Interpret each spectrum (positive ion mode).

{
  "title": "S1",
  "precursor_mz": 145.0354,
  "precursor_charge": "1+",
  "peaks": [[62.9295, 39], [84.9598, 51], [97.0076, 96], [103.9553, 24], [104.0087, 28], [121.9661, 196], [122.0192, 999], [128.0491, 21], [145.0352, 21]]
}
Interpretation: Not annotated. Retention 3.2 min.

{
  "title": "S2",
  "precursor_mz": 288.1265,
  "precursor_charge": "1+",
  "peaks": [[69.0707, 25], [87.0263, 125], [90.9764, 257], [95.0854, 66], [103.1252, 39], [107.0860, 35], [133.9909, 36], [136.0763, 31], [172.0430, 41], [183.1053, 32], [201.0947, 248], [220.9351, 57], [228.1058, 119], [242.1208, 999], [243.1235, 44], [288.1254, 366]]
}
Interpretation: Ion formula C13H22NO4S+; adduct and structure open. Class: Carboxylic acids and derivatives. Retention 3.1 min.
Peak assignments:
- m/z 288.1254 precursor
- m/z 242.1208 C12H20NO2S+ (CH2O2 lost)
- m/z 228.1058 C11H18NO2S+ (C2H4O2 lost)
- m/z 201.0947 C10H17O2S+ (C3H5NO2 lost)
- m/z 172.0430 C7H10NO2S+ (C6H12O2 lost)
- m/z 95.0854 C7H11+ (C6H11NO4S lost)
- m/z 87.0263 C4H7S+

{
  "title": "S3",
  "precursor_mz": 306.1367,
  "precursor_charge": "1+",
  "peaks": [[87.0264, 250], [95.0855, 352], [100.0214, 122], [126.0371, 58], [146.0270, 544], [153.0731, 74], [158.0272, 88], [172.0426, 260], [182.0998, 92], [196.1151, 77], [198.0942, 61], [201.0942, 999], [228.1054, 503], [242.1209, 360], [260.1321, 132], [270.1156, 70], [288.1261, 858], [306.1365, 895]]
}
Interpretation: Ion C13H24NO5S+, likely [M+H]+ of C13H23NO5S; structure open. Class: Carboxylic acids and derivatives. Retention 3.2 min.
Peak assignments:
- m/z 306.1365 precursor
- m/z 288.1261 C13H22NO4S+ (H2O lost)
- m/z 270.1156 C13H20NO3S+ (2 H2O lost)
- m/z 260.1321 C12H22NO3S+ (CH2O2 lost)
- m/z 242.1209 C12H20NO2S+ (CH2O2 + H2O lost)
- m/z 228.1054 C11H18NO2S+ (C2H6O3 lost)
- m/z 201.0942 C10H17O2S+ (C3H7NO3 lost)
- m/z 198.0942 C10H16NOS+ (C3H8O4 lost)
- m/z 196.1151 C11H18NS+ (C2H6O5 lost)
- m/z 182.0998 C10H16NS+ (C3H8O5 lost)
- m/z 172.0426 C7H10NO2S+ (C6H14O3 lost)
- m/z 158.0272 C6H8NO2S+ (C7H16O3 lost)
- m/z 153.0731 C9H13S+ (C4H11NO5 lost)
- m/z 146.0270 C5H8NO2S+ (C8H16O3 lost)
- m/z 126.0371 C6H8NS+ (C7H16O5 lost)
- m/z 100.0214 C4H6NS+
- m/z 95.0855 C7H11+
- m/z 87.0264 C4H7S+

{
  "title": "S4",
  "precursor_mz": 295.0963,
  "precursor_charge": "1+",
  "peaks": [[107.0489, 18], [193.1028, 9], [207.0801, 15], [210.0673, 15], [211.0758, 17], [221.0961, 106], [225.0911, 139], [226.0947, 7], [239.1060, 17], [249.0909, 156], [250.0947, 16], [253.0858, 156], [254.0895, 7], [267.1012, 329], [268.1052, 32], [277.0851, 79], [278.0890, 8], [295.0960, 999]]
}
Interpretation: Ion formula C18H15O4+; adduct and structure open. Retention 3.4 min.
Peak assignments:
- m/z 295.0960 precursor
- m/z 277.0851 C18H13O3+ (H2O lost)
- m/z 267.1012 C17H15O3+ (CO lost)
- m/z 253.0858 C16H13O3+ (C2H2O lost)
- m/z 249.0909 C17H13O2+ (CH2O2 lost)
- m/z 239.1060 C16H15O2+ (C2O2 lost)
- m/z 225.0911 C15H13O2+ (C3H2O2 lost)
- m/z 221.0961 C16H13O+ (C2H2O3 lost)
- m/z 211.0758 C14H11O2+ (C4H4O2 lost)
- m/z 207.0801 C15H11O+ (C3H4O3 lost)
- m/z 107.0489 C7H7O+ (C11H8O3 lost)

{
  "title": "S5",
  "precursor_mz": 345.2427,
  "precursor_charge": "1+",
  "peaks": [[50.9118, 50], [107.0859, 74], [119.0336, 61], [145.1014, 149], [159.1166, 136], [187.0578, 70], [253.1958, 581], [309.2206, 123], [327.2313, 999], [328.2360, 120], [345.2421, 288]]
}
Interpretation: Ion formula C22H33O3+; adduct and structure open. Class: Steroids and steroid derivatives. Retention 3.3 min.
Peak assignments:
- m/z 345.2421 precursor
- m/z 327.2313 C22H31O2+ (H2O lost)
- m/z 309.2206 C22H29O+ (2 H2O lost)
- m/z 253.1958 C19H25+ (C3H8O3 lost)
- m/z 159.1166 C12H15+ (C10H18O3 lost)
- m/z 145.1014 C11H13+
- m/z 107.0859 C8H11+

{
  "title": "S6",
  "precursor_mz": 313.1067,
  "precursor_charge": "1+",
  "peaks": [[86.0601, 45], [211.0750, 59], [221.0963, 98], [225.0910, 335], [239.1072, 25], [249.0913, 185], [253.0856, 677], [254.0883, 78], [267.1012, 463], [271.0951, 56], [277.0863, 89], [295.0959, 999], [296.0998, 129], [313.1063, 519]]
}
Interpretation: Ion C18H17O5+, likely [M+H]+ of C18H16O5; structure open. Retention 3.4 min.
Peak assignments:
- m/z 313.1063 precursor
- m/z 295.0959 C18H15O4+ (H2O lost)
- m/z 277.0863 C18H13O3+ (2 H2O lost)
- m/z 267.1012 C17H15O3+ (CH2O2 lost)
- m/z 253.0856 C16H13O3+ (C2H4O2 lost)
- m/z 249.0913 C17H13O2+ (CH2O2 + H2O lost)
- m/z 225.0910 C15H13O2+ (C3H4O3 lost)
- m/z 221.0963 C16H13O+ (C2H4O4 lost)
- m/z 211.0750 C14H11O2+ (C4H6O3 lost)

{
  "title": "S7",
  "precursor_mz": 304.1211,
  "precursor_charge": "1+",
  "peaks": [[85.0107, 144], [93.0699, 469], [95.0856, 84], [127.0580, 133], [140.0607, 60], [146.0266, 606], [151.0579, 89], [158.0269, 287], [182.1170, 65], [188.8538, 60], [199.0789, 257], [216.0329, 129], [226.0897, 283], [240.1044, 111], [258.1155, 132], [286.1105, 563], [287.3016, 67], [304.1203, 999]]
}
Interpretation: Ion formula C13H22NO5S+; adduct and structure open. Retention 2.8 min.
Peak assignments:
- m/z 304.1203 precursor
- m/z 286.1105 C13H20NO4S+ (H2O lost)
- m/z 258.1155 C12H20NO3S+ (CH2O2 lost)
- m/z 240.1044 C12H18NO2S+ (CH2O2 + H2O lost)
- m/z 226.0897 C11H16NO2S+ (C2H6O3 lost)
- m/z 216.0329 C8H10NO4S+ (C5H12O lost)
- m/z 199.0789 C10H15O2S+ (C3H7NO3 lost)
- m/z 182.1170 C10H16NO2+ (C3H6O3S lost)
- m/z 158.0269 C6H8NO2S+ (C7H14O3 lost)
- m/z 151.0579 C9H11S+ (C4H11NO5 lost)
- m/z 146.0266 C5H8NO2S+ (C8H14O3 lost)
- m/z 127.0580 C7H11S+ (C6H11NO5 lost)
- m/z 95.0856 C7H11+
- m/z 93.0699 C7H9+
- m/z 85.0107 C4H5S+

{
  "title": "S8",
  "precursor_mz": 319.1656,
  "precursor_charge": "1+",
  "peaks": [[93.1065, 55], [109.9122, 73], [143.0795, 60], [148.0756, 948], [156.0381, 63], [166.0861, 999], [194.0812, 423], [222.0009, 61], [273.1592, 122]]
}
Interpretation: Ion C17H23N2O4+, likely [M+H]+ of C17H22N2O4; structure open. Retention 3.5 min.
Peak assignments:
- m/z 273.1592 C16H21N2O2+ (CH2O2 lost)
- m/z 194.0812 C10H12NO3+ (C7H11NO lost)
- m/z 166.0861 C9H12NO2+ (C8H11NO2 lost)
- m/z 148.0756 C9H10NO+ (C8H13NO3 lost)

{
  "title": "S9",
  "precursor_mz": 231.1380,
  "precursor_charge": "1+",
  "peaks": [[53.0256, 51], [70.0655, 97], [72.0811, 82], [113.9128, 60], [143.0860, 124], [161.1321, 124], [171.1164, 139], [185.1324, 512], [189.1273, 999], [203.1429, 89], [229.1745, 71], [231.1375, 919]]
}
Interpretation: Ion formula C15H19O2+; adduct and structure open. Retention 3.0 min.
Peak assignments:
- m/z 231.1375 precursor
- m/z 203.1429 C14H19O+ (CO lost)
- m/z 189.1273 C13H17O+ (C2H2O lost)
- m/z 185.1324 C14H17+ (CH2O2 lost)
- m/z 171.1164 C13H15+ (C2H4O2 lost)
- m/z 161.1321 C12H17+ (C3H2O2 lost)
- m/z 143.0860 C11H11+ (C4H8O2 lost)

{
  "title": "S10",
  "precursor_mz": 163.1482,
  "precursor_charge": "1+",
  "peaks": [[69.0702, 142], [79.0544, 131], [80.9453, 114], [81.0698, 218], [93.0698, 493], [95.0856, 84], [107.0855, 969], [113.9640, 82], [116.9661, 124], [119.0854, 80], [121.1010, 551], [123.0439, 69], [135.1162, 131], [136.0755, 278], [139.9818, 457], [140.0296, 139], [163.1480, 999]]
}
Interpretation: Ion formula C12H19+; adduct and structure open. Retention 2.9 min.
Peak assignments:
- m/z 163.1480 precursor
- m/z 135.1162 C10H15+ (C2H4 lost)
- m/z 121.1010 C9H13+ (C3H6 lost)
- m/z 119.0854 C9H11+ (C3H8 lost)
- m/z 107.0855 C8H11+ (C4H8 lost)
- m/z 95.0856 C7H11+ (C5H8 lost)
- m/z 93.0698 C7H9+ (C5H10 lost)
- m/z 81.0698 C6H9+ (C6H10 lost)
- m/z 79.0544 C6H7+ (C6H12 lost)
- m/z 69.0702 C5H9+ (C7H10 lost)

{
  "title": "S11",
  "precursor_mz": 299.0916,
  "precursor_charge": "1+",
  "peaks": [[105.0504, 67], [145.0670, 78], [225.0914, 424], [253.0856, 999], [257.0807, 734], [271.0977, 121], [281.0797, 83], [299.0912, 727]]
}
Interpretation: Ion formula C17H15O5+; adduct and structure open. Retention 3.2 min.
Peak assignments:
- m/z 299.0912 precursor
- m/z 281.0797 C17H13O4+ (H2O lost)
- m/z 257.0807 C15H13O4+ (C2H2O lost)
- m/z 253.0856 C16H13O3+ (CH2O2 lost)
- m/z 225.0914 C15H13O2+ (C2H2O3 lost)

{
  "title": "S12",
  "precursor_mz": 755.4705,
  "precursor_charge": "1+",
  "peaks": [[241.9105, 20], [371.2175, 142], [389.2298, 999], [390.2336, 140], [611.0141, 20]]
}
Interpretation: Ion formula C42H68NaO10+; adduct and structure open. Class: Fatty Acyls. Retention 3.3 min.
Peak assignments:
- m/z 389.2298 C21H34NaO5+
- m/z 371.2175 C21H32NaO4+

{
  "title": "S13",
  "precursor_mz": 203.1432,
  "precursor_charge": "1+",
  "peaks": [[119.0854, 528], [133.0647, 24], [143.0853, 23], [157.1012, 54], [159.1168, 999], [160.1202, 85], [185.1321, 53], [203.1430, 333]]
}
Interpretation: Ion formula C14H19O+; adduct and structure open. Possibly formed in the source. Retention 2.9 min.
Peak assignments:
- m/z 203.1430 precursor
- m/z 185.1321 C14H17+ (H2O lost)
- m/z 159.1168 C12H15+ (C2H4O lost)
- m/z 157.1012 C12H13+ (C2H6O lost)
- m/z 119.0854 C9H11+ (C5H8O lost)

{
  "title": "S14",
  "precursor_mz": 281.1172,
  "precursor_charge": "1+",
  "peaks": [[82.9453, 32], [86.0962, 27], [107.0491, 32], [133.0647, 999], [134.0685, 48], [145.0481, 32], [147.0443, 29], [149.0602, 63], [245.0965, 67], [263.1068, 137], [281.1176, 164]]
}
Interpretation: Ion formula C18H17O3+; adduct and structure open. Class: Furanoid lignans. Retention 3.6 min.
Peak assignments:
- m/z 281.1176 precursor
- m/z 263.1068 C18H15O2+ (H2O lost)
- m/z 245.0965 C18H13O+ (2 H2O lost)
- m/z 149.0602 C9H9O2+ (C9H8O lost)
- m/z 133.0647 C9H9O+ (C9H8O2 lost)

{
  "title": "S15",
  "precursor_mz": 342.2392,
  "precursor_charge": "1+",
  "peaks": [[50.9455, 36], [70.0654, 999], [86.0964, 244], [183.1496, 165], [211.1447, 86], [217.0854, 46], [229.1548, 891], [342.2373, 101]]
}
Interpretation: diprotin A, C17H31N3O4, [M+H]+, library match (level 2). SMILES CCC(C)C(N)C(=O)N1CCCC1C(=O)NC(C(=O)O)C(C)CC Isomers are not excluded. Retention 2.8 min.
Peak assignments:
- m/z 342.2373 precursor
- m/z 229.1548 C11H21N2O3+ (C6H11NO lost)
- m/z 211.1447 C11H19N2O2+ (C6H13NO2 lost)
- m/z 183.1496 C10H19N2O+ (C7H13NO3 lost)
- m/z 86.0964 C5H12N+
- m/z 70.0654 C4H8N+

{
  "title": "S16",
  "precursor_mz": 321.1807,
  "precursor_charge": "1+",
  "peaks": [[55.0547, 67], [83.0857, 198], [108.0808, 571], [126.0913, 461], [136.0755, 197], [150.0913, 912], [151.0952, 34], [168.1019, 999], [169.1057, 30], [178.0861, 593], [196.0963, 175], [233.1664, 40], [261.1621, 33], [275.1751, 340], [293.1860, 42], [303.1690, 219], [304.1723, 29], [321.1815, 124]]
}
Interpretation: Ion C17H25N2O4+, likely [M+H]+ of C17H24N2O4; structure open. Retention 3.7 min.
Peak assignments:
- m/z 321.1815 precursor
- m/z 303.1690 C17H23N2O3+ (H2O lost)
- m/z 293.1860 C16H25N2O3+ (CO lost)
- m/z 275.1751 C16H23N2O2+ (CH2O2 lost)
- m/z 196.0963 C10H14NO3+ (C7H11NO lost)
- m/z 178.0861 C10H12NO2+ (C7H13NO2 lost)
- m/z 168.1019 C9H14NO2+ (C8H11NO2 lost)
- m/z 150.0913 C9H12NO+ (C8H13NO3 lost)
- m/z 136.0755 C8H10NO+ (C9H15NO3 lost)
- m/z 126.0913 C7H12NO+ (C10H13NO3 lost)
- m/z 108.0808 C7H10N+
- m/z 83.0857 C6H11+
- m/z 55.0547 C4H7+

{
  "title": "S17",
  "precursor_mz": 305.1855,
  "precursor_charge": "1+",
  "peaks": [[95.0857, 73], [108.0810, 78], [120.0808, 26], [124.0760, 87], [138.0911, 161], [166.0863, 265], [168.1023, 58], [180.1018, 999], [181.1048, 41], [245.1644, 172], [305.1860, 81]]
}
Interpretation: Ion formula C17H25N2O3+; adduct and structure open. Retention 3.4 min.
Peak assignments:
- m/z 305.1860 precursor
- m/z 245.1644 C15H21N2O+ (C2H4O2 lost)
- m/z 180.1018 C10H14NO2+ (C7H11NO lost)
- m/z 168.1023 C9H14NO2+ (C8H11NO lost)
- m/z 166.0863 C9H12NO2+ (C8H13NO lost)
- m/z 138.0911 C8H12NO+ (C9H13NO2 lost)
- m/z 124.0760 C7H10NO+ (C10H15NO2 lost)
- m/z 108.0810 C7H10N+ (C10H15NO3 lost)
- m/z 95.0857 C7H11+

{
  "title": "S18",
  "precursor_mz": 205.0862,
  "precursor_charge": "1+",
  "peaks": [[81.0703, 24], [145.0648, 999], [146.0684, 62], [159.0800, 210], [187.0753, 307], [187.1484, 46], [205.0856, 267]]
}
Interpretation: Ion formula C12H13O3+; adduct and structure open. Retention 3.3 min.
Peak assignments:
- m/z 205.0856 precursor
- m/z 187.0753 C12H11O2+ (H2O lost)
- m/z 159.0800 C11H11O+ (CH2O2 lost)
- m/z 145.0648 C10H9O+ (C2H4O2 lost)

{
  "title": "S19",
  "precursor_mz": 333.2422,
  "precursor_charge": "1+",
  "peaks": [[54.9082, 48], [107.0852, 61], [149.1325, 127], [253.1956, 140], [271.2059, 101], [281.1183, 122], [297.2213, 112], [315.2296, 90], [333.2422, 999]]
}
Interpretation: Ion formula C21H33O3+; adduct and structure open. Retention 3.3 min.
Possible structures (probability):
- 17beta-Hydroxyandrost-5-en-3-one ethylene acetal, CC12CCC3(CC1=CCC1C2CCC2(C)C(O)CCC12)OCCO3 as [M+H]+ 0.16
- 17alpha-hydroxypregnenolone, CC(=O)C1(O)CCC2C3CC=C4CC(O)CCC4(C)C3CCC21C as [M+H]+ 0.15
- CC1OCC23C(O)CC4C(CCC5CC(O)CCC54C)C2(O)CCC13 as [M+H-H2O]+ 0.08
- CC12CCC(=O)CC1CCC1C2CCC2(C)C1CCC21OCCO1 as [M+H]+ 0.05
- not listed 0.56
Peak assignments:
- m/z 333.2422 precursor
- m/z 297.2213 C21H29O+ (2 H2O lost)
- m/z 271.2059 C19H27O+ (C2H6O2 lost)
- m/z 253.1956 C19H25+ (C2H8O3 lost)
- m/z 149.1325 C11H17+ (C10H16O3 lost)
- m/z 107.0852 C8H11+

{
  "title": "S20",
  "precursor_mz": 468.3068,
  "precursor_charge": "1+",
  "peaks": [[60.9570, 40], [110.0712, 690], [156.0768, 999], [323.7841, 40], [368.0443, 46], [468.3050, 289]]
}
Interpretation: Ion formula C24H42N3O6+; adduct and structure open. Class: Carboxylic acids and derivatives. Retention 3.6 min.
Possible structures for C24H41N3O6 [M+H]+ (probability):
- CCCCCCCCC1OOC(CCCCCCCC(=O)NC(Cc2cnc[nH]2)C(=O)O)O1 (in silico) 0.10
- not listed 0.90
Peak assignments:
- m/z 468.3050 precursor
- m/z 156.0768 C6H10N3O2+
- m/z 110.0712 C5H8N3+

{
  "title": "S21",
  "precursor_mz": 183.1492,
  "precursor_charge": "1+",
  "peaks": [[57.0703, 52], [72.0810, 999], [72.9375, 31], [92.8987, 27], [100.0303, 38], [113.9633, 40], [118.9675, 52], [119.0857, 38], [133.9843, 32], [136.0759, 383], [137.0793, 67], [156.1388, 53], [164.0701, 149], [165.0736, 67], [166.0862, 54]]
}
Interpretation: Ion formula C10H19N2O+; adduct and structure open. Retention 3.3 min.
Peak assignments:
- m/z 156.1388 C9H18NO+ (HCN lost)
- m/z 72.0810 C4H10N+ (C6H9NO lost)
- m/z 57.0703 C4H9+ (C6H10N2O lost)

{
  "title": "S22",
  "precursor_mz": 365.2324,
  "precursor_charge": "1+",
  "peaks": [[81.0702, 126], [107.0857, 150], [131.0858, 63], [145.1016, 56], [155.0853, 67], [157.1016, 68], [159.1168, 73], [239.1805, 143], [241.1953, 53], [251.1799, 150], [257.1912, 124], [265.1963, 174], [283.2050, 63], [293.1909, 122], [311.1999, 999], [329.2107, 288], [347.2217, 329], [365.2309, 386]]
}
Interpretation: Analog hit: a known compound | CC(CCC(=O)O)C1CCC2C3C(=O)C(O)C4CC(O)CCC4(C)C3CCC12C | [M+H]+ | delta -42.0470 | -C3H6. Ion C21H33O5+, neutral C21H32O5. The formula is firmer than the structure. Retention 3.0 min.
Peak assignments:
- m/z 365.2309 precursor
- m/z 347.2217 C21H31O4+ (H2O lost)
- m/z 329.2107 C21H29O3+ (2 H2O lost)
- m/z 311.1999 C21H27O2+ (3 H2O lost)
- m/z 293.1909 C21H25O+ (H8O4 lost)
- m/z 283.2050 C20H27O+ (CH6O4 lost)
- m/z 251.1799 C19H23+ (C2H10O5 lost)
- m/z 159.1168 C12H15+
- m/z 157.1016 C12H13+
- m/z 155.0853 C12H11+
- m/z 145.1016 C11H13+
- m/z 131.0858 C10H11+
- m/z 107.0857 C8H11+
- m/z 81.0702 C6H9+

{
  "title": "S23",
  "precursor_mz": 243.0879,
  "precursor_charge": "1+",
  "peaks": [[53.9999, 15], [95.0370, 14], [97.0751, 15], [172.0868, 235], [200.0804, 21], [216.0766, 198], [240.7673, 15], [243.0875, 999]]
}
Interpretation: C12H10N4O2, seen as [M+H]+; assigned to lumichrome, Cc1cc2nc3[nH]c(=O)[nH]c(=O)c3nc2cc1C. Class: Pteridines and derivatives. Retention 3.2 min.
Possible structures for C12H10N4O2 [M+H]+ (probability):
- lumichrome, Cc1cc2nc3[nH]c(=O)[nH]c(=O)c3nc2cc1C 0.93
- not listed 0.07
Peak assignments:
- m/z 243.0875 precursor
- m/z 216.0766 C11H10N3O2+ (HCN lost)
- m/z 172.0868 C10H10N3+ (C2HNO2 lost)

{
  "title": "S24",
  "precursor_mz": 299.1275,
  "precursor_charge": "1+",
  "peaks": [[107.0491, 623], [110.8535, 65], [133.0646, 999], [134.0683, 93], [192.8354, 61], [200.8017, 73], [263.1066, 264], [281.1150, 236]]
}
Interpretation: Enterolactone, O=C1OCC(Cc2cccc(O)c2)C1Cc1cccc(O)c1 or a close isomer (C18H18O4, [M+H]+). Class: Furanoid lignans. Retention 3.6 min.
Possible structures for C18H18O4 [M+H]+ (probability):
- Enterolactone, O=C1OCC(Cc2cccc(O)c2)C1Cc1cccc(O)c1 0.44
- not listed 0.56
Peak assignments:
- m/z 263.1066 C18H15O2+ (2 H2O lost)
- m/z 133.0646 C9H9O+ (C9H10O3 lost)
- m/z 107.0491 C7H7O+ (C11H12O3 lost)

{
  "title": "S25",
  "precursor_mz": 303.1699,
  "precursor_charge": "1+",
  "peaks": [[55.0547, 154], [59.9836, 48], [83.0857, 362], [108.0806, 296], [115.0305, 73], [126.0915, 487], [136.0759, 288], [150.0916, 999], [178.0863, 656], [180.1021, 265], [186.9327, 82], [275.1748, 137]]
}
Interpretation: Ion formula C17H23N2O3+; adduct and structure open. Retention 3.7 min.
Peak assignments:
- m/z 275.1748 C16H23N2O2+ (CO lost)
- m/z 180.1021 C10H14NO2+ (C7H9NO lost)
- m/z 178.0863 C10H12NO2+ (C7H11NO lost)
- m/z 150.0916 C9H12NO+ (C8H11NO2 lost)
- m/z 136.0759 C8H10NO+ (C9H13NO2 lost)
- m/z 126.0915 C7H12NO+ (C10H11NO2 lost)
- m/z 108.0806 C7H10N+ (C10H13NO3 lost)
- m/z 83.0857 C6H11+
- m/z 55.0547 C4H7+

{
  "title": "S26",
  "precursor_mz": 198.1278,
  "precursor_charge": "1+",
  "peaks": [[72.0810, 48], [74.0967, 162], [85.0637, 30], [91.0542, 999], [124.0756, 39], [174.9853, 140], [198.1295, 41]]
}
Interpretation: Ion formula C14H16N+; adduct and structure open. Class: Benzene and substituted derivatives. Retention 2.8 min.
Peak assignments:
- m/z 198.1295 precursor
- m/z 91.0542 C7H7+ (C7H9N lost)
- m/z 72.0810 C4H10N+ (C10H6 lost)

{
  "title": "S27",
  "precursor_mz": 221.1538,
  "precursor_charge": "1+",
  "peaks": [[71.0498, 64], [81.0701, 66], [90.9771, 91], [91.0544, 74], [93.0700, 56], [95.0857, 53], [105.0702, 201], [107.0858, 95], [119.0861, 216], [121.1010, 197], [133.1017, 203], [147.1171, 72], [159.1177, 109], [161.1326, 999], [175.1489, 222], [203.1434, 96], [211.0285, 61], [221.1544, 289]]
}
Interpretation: Ion C14H21O2+, likely [M+H]+ of C14H20O2; structure open. Retention 3.0 min.
Peak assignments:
- m/z 221.1544 precursor
- m/z 203.1434 C14H19O+ (H2O lost)
- m/z 175.1489 C13H19+ (CH2O2 lost)
- m/z 161.1326 C12H17+ (C2H4O2 lost)
- m/z 159.1177 C12H15+ (C2H6O2 lost)
- m/z 147.1171 C11H15+ (C3H6O2 lost)
- m/z 133.1017 C10H13+ (C4H8O2 lost)
- m/z 121.1010 C9H13+ (C5H8O2 lost)
- m/z 119.0861 C9H11+ (C5H10O2 lost)
- m/z 107.0858 C8H11+ (C6H10O2 lost)
- m/z 105.0702 C8H9+ (C6H12O2 lost)
- m/z 95.0857 C7H11+ (C7H10O2 lost)
- m/z 93.0700 C7H9+ (C7H12O2 lost)
- m/z 91.0544 C7H7+ (C7H14O2 lost)
- m/z 81.0701 C6H9+ (C8H12O2 lost)
- m/z 71.0498 C4H7O+ (C10H14O lost)

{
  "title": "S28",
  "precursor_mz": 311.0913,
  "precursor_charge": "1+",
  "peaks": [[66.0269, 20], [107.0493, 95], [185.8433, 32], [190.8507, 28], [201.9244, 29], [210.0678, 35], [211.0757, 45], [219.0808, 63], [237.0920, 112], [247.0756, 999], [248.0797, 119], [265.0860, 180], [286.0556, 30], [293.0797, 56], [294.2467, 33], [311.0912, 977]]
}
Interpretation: Ion C18H15O5+, likely [M+H]+ of C18H14O5; structure open. Retention 3.2 min.
Peak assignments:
- m/z 311.0912 precursor
- m/z 293.0797 C18H13O4+ (H2O lost)
- m/z 265.0860 C17H13O3+ (CH2O2 lost)
- m/z 247.0756 C17H11O2+ (CH2O2 + H2O lost)
- m/z 237.0920 C16H13O2+ (C2H2O3 lost)
- m/z 219.0808 C16H11O+ (C2H4O4 lost)
- m/z 211.0757 C14H11O2+ (C4H4O3 lost)
- m/z 107.0493 C7H7O+

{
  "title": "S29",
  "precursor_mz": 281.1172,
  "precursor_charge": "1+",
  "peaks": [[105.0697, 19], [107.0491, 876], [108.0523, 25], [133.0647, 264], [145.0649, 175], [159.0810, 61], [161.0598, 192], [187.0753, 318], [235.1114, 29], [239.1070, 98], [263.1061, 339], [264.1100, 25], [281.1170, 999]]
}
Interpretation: Ion formula C18H17O3+; adduct and structure open. Retention 3.2 min.
Peak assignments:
- m/z 281.1170 precursor
- m/z 263.1061 C18H15O2+ (H2O lost)
- m/z 239.1070 C16H15O2+ (C2H2O lost)
- m/z 187.0753 C12H11O2+ (C6H6O lost)
- m/z 161.0598 C10H9O2+ (C8H8O lost)
- m/z 159.0810 C11H11O+ (C7H6O2 lost)
- m/z 145.0649 C10H9O+ (C8H8O2 lost)
- m/z 133.0647 C9H9O+ (C9H8O2 lost)
- m/z 107.0491 C7H7O+ (C11H10O2 lost)

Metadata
Source: Rattus norvegicus
Instrument: Q Exactive
Method: C18 reverse phase, positive mode, Q Exactive
Extract: 50% MeOH
Material: cecum
Setting: site NY
Title: CMI - SEED - Cecum Metabolomics
Keywords: rat, cecum, SEED, CMI
Accession: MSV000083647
